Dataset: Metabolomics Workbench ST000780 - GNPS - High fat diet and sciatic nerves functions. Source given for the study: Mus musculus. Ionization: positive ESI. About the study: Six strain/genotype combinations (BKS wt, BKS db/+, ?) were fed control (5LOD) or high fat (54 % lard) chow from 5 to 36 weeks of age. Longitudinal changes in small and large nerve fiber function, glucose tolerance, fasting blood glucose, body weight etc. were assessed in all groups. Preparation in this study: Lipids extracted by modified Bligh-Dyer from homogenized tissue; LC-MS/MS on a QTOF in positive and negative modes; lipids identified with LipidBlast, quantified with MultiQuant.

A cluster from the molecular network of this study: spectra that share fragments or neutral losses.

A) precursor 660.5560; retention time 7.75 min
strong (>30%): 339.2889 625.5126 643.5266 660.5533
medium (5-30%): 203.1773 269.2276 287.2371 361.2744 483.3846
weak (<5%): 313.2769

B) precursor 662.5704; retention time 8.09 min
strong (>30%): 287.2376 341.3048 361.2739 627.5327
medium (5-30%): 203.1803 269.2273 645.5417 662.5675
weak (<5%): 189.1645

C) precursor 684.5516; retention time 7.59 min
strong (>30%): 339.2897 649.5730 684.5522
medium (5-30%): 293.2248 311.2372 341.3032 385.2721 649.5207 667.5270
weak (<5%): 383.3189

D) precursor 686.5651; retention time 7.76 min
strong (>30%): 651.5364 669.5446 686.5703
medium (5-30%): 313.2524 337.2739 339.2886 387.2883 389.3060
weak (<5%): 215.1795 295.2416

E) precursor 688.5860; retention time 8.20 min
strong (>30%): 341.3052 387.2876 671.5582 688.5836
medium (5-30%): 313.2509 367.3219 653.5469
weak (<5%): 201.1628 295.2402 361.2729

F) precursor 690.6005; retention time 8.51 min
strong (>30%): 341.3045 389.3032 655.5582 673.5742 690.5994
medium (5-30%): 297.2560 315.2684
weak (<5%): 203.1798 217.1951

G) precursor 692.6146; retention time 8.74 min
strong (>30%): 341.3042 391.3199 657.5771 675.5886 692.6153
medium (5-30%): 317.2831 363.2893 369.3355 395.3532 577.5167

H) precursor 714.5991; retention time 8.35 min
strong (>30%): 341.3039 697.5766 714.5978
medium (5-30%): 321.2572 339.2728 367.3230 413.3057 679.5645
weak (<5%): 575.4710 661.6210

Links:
F - E: 2.0145 (+H2)
E - D: 2.0209 (+H2)
F - B: 28.0301 (+C2H4)
H - F: 23.9986 (+C2)
G - F: 2.0141 (+H2)
D - C: 2.0135 (+H2)
B - A: 2.0144 (+H2)

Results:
E: Lipid: DG 18:0_22:5 (C43H74O5, [M+NH4]+).
F: Composition C43H80NO5+; not identified further. Class: Glycerolipids.
D: Ion C43H76NO5+, likely [M+NH4]+ of C43H72O5; structure open. Class: Glycerolipids.
B: diacylglycerol; DG 18:0_20:4; C41H72O5; [M+NH4]+.
H: Level 3: DG 18:0_24:6 | C45H76O5 | [M+NH4]+.
G: Level 3: DG 18:0_22:3 | C43H78O5 | [M+NH4]+.
C: [M+NH4]+ of DG 18:1_22:6, C43H70O5 (rule-based lipid annotation). Chain lengths come from the fragments; sn-positions and double-bond positions are open.
A: Composition C41H74NO5+; not identified further. Class: Glycerolipids.
